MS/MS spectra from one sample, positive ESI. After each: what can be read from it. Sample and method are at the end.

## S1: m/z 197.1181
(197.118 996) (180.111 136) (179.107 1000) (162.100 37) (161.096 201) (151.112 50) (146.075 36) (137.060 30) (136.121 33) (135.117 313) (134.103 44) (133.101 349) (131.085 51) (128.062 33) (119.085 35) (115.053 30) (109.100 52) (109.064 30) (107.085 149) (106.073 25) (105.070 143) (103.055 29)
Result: Composition C11H17O3+; not identified further. Class: Benzofurans. tR 169 s.
Peaks:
- 105.070: C8H9+ loss of C3H8O3
- 107.085: C8H11+ loss of C3H6O3
- 109.100: C8H13+ loss of C3H4O3
- 131.085: C10H11+ loss of CH6O3
- 133.101: C10H13+ loss of CH2O2 + H2O
- 135.117: C10H15+ loss of CH2O3
- 151.112: C10H15O+ loss of CH2O2
- 161.096: C11H13O+ loss of 2 H2O
- 179.107: C11H15O2+ loss of H2O
- 197.118: C11H17O3+ precursor

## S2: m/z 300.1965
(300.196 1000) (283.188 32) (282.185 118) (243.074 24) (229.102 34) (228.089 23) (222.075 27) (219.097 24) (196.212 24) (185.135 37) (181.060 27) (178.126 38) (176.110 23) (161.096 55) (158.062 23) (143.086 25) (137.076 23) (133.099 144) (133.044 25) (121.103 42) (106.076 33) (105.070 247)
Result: Likely formula C19H25NO2 ([M+H]+, ion C19H26NO2+). tR 172 s.
Peaks:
- 105.070: C8H9+ loss of C11H17NO2
- 143.086: C11H11+ loss of C8H15NO2
- 161.096: C11H13O+ loss of C8H13NO
- 282.185: C19H24NO+ loss of H2O
- 300.196: C19H26NO2+ precursor
Possible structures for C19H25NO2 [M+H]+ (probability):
- nylidrin, CC(CCc1ccccc1)NC(C)C(O)c1ccc(O)cc1, p=13%
- 8-(3-oxocyclopropen-1-yl)-N-(2-phenylethyl)octanamide, O=C(CCCCCCCc1cc1=O)NCCc1ccccc1, p=4%
- CC12COC3(C(=O)NCCc4ccccc4)CC1CCC32C, p=4%
- none of these, p=79%

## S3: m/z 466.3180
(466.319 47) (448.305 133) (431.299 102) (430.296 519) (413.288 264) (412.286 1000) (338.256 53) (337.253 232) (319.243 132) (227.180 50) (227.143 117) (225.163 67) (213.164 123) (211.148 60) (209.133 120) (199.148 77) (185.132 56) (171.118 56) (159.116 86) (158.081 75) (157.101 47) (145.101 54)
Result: Putatively glycocholic acid (C26H43NO6, [M+H]+): CC(CCC(O)=NCC(=O)O)C1CCC2C3C(O)CC4CC(O)CCC4(C)C3CC(O)C12C. Belongs to Lipids and lipid-like molecules / Steroids and steroid derivatives. tR 183 s.
Peaks:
- 157.101: C12H13+
- 158.081: C7H12NO3+ from *C(C)CCC(O)=NCC(=O)O
- 171.118: C13H15+
- 185.132: C14H17+
- 199.148: C15H19+
- 209.133: C16H17+
- 211.148: C16H19+
- 213.164: C16H21+
- 225.163: C17H21+
- 227.143: C16H19O+
- 227.180: C17H23+
- 319.243: C24H31+ loss of C2H13NO6
- 337.253: C24H33O+ loss of C2H11NO5
- 412.286: C26H38NO3+ loss of 3 H2O
- 430.296: C26H40NO4+ loss of 2 H2O
- 448.305: C26H42NO5+ loss of H2O
- 466.319: C26H44NO6+ precursor

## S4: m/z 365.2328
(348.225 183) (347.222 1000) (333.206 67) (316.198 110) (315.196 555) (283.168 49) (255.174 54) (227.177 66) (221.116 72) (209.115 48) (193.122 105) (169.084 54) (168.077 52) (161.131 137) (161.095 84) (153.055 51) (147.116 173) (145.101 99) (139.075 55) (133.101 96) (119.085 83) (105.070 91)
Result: Ion formula probably C21H33O5+. tR 197 s.
Peaks:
- 105.070: C8H9+
- 119.085: C9H11+
- 133.101: C10H13+
- 139.075: C8H11O2+
- 145.101: C11H13+
- 147.116: C11H15+
- 153.055: C8H9O3+
- 161.095: C11H13O+
- 193.122: C12H17O2+ loss of C9H16O3
- 221.116: C13H17O3+ loss of C8H16O2
- 255.174: C18H23O+ loss of C3H10O4
- 283.168: C19H23O2+ loss of C2H10O3
- 315.196: C20H27O3+ loss of CH6O2
- 333.206: C20H29O4+ loss of CH4O
- 347.222: C21H31O4+ loss of H2O

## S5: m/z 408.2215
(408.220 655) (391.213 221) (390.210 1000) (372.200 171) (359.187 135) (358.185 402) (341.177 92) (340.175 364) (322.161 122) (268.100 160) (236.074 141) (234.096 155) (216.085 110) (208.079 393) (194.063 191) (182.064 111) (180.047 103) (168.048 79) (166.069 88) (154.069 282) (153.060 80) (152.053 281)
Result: Composition C22H34NO4S+; not identified further. tR 201 s.
Peaks:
- 152.053: C8H10NS+
- 154.069: C8H12NS+
- 166.069: C9H12NS+
- 168.048: C8H10NOS+
- 180.047: C9H10NOS+
- 182.064: C9H12NOS+
- 194.063: C10H12NOS+
- 208.079: C11H14NOS+
- 216.085: C13H14NS+ loss of C9H20O4
- 236.074: C12H14NO2S+ loss of C10H20O2
- 268.100: C13H18NO3S+ loss of C9H16O
- 322.161: C21H24NS+ loss of CH10O4
- 340.175: C21H26NOS+ loss of CH8O3
- 358.185: C21H28NO2S+ loss of CH6O2
- 372.200: C22H30NO2S+ loss of 2 H2O
- 390.210: C22H32NO3S+ loss of H2O
- 408.220: C22H34NO4S+ precursor

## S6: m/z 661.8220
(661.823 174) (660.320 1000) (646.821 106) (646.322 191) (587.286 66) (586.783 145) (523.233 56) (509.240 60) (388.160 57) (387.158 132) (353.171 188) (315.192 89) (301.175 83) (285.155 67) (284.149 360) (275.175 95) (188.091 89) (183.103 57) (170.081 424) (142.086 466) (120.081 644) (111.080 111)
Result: Unknown. tR 452 s.

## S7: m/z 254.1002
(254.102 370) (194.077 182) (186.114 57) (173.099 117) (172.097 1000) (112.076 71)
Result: Likely formula C10H17NO5 ([M+Na]+, ion C10H17NNaO5+). Class: Carboxylic acids and derivatives. tR 600 s.
Peaks:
- 112.076: C6H10NO+ loss of C4H7NaO4
- 172.097: C8H14NO3+ loss of C2H3NaO2
- 194.077: C8H13NNaO3+ loss of C2H4O2
- 254.102: C10H17NNaO5+ precursor
Possible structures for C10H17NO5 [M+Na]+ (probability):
- 2-[acetyl(2-acetyloxyethyl)amino]ethyl acetate, CC(=O)OCCN(CCOC(C)=O)C(C)=O, p=42%
- (2-acetamido-3-acetyloxybutyl) acetate, CC(=O)NC(COC(C)=O)C(C)OC(C)=O, p=4%
- CC(=O)OCC(COC(C)=O)N(C)C(C)=O (in silico), p=3%
- none of these, p=51%

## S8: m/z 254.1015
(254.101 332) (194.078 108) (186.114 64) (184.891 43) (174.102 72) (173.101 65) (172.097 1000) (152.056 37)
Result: Likely formula C10H17NO5 ([M+Na]+, ion C10H17NNaO5+). Class: Carboxylic acids and derivatives. tR 632 s.
Peaks:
- 172.097: C8H14NO3+ loss of C2H3NaO2
- 194.078: C8H13NNaO3+ loss of C2H4O2
- 254.101: C10H17NNaO5+ precursor
Possible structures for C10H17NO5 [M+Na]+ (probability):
- 2-[acetyl(2-acetyloxyethyl)amino]ethyl acetate, CC(=O)OCCN(CCOC(C)=O)C(C)=O, p=42%
- (2-acetamido-3-acetyloxybutyl) acetate, CC(=O)NC(COC(C)=O)C(C)OC(C)=O, p=4%
- CC(=O)OCC(COC(C)=O)N(C)C(C)=O (in silico), p=3%
- none of these, p=51%

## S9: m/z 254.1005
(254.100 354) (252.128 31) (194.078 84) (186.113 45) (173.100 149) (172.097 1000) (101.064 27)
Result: Likely formula C10H17NO5 ([M+Na]+, ion C10H17NNaO5+). Class: Carboxylic acids and derivatives. tR 663 s.
Peaks:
- 172.097: C8H14NO3+ loss of C2H3NaO2
- 186.113: C9H16NO3+ loss of CHNaO2
- 194.078: C8H13NNaO3+ loss of C2H4O2
- 254.100: C10H17NNaO5+ precursor
Possible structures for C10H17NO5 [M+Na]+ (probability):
- 2-[acetyl(2-acetyloxyethyl)amino]ethyl acetate, CC(=O)OCCN(CCOC(C)=O)C(C)=O, p=42%
- (2-acetamido-3-acetyloxybutyl) acetate, CC(=O)NC(COC(C)=O)C(C)OC(C)=O, p=4%
- CC(=O)OCC(COC(C)=O)N(C)C(C)=O (in silico), p=3%
- none of these, p=51%

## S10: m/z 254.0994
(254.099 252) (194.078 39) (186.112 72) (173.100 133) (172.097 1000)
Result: Likely formula C10H17NO5 ([M+Na]+, ion C10H17NNaO5+). Class: Carboxylic acids and derivatives. tR 692 s.
Peaks:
- 172.097: C8H14NO3+ loss of C2H3NaO2
- 186.112: C9H16NO3+ loss of CHNaO2
- 254.099: C10H17NNaO5+ precursor
Possible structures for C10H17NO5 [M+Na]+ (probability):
- 2-[acetyl(2-acetyloxyethyl)amino]ethyl acetate, CC(=O)OCCN(CCOC(C)=O)C(C)=O, p=42%
- (2-acetamido-3-acetyloxybutyl) acetate, CC(=O)NC(COC(C)=O)C(C)OC(C)=O, p=4%
- CC(=O)OCC(COC(C)=O)N(C)C(C)=O (in silico), p=3%
- none of these, p=51%

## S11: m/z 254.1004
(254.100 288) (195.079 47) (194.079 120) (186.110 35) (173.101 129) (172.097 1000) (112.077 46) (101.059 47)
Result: Likely formula C10H17NO5 ([M+Na]+, ion C10H17NNaO5+). Class: Carboxylic acids and derivatives. tR 694 s.
Peaks:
- 101.059: C5H9O2+ loss of C5H8NNaO3
- 112.077: C6H10NO+ loss of C4H7NaO4
- 172.097: C8H14NO3+ loss of C2H3NaO2
- 194.079: C8H13NNaO3+ loss of C2H4O2
- 254.100: C10H17NNaO5+ precursor
Possible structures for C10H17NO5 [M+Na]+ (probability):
- 2-[acetyl(2-acetyloxyethyl)amino]ethyl acetate, CC(=O)OCCN(CCOC(C)=O)C(C)=O, p=42%
- (2-acetamido-3-acetyloxybutyl) acetate, CC(=O)NC(COC(C)=O)C(C)OC(C)=O, p=4%
- CC(=O)OCC(COC(C)=O)N(C)C(C)=O (in silico), p=3%
- none of these, p=51%

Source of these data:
Organism or sample type: Cyanobacteria
Instrument: maXis
Project: Cyanobacteria Plate 32 33 34
Keywords: cyanobacterial extracts
